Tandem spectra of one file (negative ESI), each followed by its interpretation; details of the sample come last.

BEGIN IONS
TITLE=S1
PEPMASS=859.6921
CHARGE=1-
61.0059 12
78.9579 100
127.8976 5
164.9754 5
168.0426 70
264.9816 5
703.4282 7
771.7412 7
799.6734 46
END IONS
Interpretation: SM 42:1;O2, C47H95N2O6P, [M+HCOO]-; sphingomyelin by its class-specific fragments. Retention 12.4 min.
Annotated peaks: 799.6734 = C46H92N2O6P-; 168.0426 = C8H8O4-•

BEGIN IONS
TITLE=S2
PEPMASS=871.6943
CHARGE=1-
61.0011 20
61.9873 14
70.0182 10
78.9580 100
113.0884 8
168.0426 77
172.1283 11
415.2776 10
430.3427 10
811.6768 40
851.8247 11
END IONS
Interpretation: sphingomyelin; SM 43:2;O2; C48H95N2O6P; [M+HCOO]-. Sum composition; the individual chains are not resolved. Retention 12.0 min.
Annotated peaks: 168.0426 = C8H8O4-•

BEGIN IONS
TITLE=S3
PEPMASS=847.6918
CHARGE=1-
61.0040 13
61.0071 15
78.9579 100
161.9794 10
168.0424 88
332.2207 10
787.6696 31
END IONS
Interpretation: Lipid: SM 41:0;O2 (C46H95N2O6P, [M+HCOO]-). Sum composition; the individual chains are not resolved. Retention 12.3 min.
Annotated peaks: 787.6696 = C45H92N2O6P-

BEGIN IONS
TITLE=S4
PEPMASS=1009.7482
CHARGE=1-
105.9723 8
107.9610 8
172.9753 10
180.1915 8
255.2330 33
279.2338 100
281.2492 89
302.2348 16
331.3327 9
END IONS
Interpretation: Ion C58H106O11P-, likely [M-H]- of C58H107O11P; structure open. Retention 12.6 min.
Ranked candidates for C58H107O11P [M-H]-: CCCCCC=CCC=CCCCCCCCC(=O)OC(COC(=O)CCCCCCCC=CCCCCCCCC)COP(=O)(O)OCC(CO)OC(=O)CCCCCCCCCCCCCCC, p=30%; CCCCCC=CCC=CCCCCCCCC(=O)OC(CO)COP(=O)(O)OCC(COC(=O)CCCCCCCCCCCCCCC)OC(=O)CCCCCCCC=CCCCCCCCC (in silico), p=7%; other, p=63%
Annotated peaks: 281.2492 = C18H33O2-; 279.2338 = C18H31O2-; 255.2330 = C16H31O2-

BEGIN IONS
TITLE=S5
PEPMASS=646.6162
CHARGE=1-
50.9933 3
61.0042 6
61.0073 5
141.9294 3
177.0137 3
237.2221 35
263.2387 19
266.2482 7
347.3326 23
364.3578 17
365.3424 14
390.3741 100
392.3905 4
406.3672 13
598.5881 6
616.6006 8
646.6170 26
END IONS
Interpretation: Ion C42H80NO3-, likely [M-H]- of C42H81NO3; structure open. Retention 12.3 min.
Annotated peaks: 646.6170 = C42H80NO3- (precursor); 390.3741 = C26H48NO-; 365.3424 = C24H45O2-; 347.3326 = C24H43O-; 263.2387 = C18H31O-

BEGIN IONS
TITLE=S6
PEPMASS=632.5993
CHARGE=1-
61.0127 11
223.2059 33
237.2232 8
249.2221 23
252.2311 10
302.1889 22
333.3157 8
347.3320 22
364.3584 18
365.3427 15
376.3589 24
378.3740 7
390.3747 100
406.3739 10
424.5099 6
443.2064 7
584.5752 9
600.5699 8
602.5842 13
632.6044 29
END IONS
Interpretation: Lipid Cer 41:2;O2 (C41H79NO3, [M-H]-); chains and positions are not fixed. Retention 12.1 min.
Annotated peaks: 632.6044 = C41H78NO3- (precursor); 390.3747 = C26H48NO-; 378.3740 = C25H48NO-; 376.3589 = C25H46NO-; 365.3427 = C24H45O2-; 364.3584 = C24H46NO-; 347.3320 = C24H43O-; 237.2232 = C16H29O-

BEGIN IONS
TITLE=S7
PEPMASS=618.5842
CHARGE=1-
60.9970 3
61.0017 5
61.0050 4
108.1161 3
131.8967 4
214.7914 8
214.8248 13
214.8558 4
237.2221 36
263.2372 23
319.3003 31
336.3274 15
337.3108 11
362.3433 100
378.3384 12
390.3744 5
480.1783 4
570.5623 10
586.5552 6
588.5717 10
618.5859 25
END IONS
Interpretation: Ion C40H76NO3-, likely [M-H]- of C40H77NO3; structure open. Retention 11.8 min.
Annotated peaks: 618.5859 = C40H76NO3- (precursor); 570.5623 = C39H72NO-; 390.3744 = C26H48NO-; 378.3384 = C24H44NO2-; 362.3433 = C24H44NO-; 336.3274 = C22H42NO-

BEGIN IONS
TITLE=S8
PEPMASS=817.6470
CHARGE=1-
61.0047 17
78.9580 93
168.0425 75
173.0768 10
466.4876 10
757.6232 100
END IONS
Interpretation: Lipid: SM 39:1;O2 (C44H89N2O6P, [M+HCOO]-). Retention 11.6 min.
Annotated peaks: 757.6232 = C43H86N2O6P-; 168.0425 = C8H8O4-•

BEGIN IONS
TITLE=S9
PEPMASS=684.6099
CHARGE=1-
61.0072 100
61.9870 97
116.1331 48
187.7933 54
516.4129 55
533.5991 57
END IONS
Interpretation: Not annotated. Retention 12.5 min.

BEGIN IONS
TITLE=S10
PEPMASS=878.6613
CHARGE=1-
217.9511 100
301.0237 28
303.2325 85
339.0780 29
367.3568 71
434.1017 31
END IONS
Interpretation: No annotation. Retention 12.3 min.

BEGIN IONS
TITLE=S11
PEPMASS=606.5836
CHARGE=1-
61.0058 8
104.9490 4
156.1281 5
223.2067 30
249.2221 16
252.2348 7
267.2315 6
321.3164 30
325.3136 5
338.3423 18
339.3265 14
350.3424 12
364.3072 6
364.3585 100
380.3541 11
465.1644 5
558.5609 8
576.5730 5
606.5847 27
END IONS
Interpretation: Ion C39H76NO3-, likely [M-H]- of C39H77NO3; structure open. Retention 12.1 min.
Annotated peaks: 606.5847 = C39H76NO3- (precursor); 576.5730 = C38H74NO2-; 380.3541 = C24H46NO2-; 364.3585 = C24H46NO-; 325.3136 = C21H41O2-; 321.3164 = C22H41O-; 252.2348 = C16H30NO-; 223.2067 = C15H27O-

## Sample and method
Sample origin: Mus musculus
MS platform: Thermo Q Exactive HF-X Orbitrap
Genotype: p53 K316P mutant
Strain: C57BL/6J
Extract: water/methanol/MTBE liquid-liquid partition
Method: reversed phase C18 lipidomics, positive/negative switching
Material: liver
Sample: experimental factor(s): p53 K316P m/m
Dataset: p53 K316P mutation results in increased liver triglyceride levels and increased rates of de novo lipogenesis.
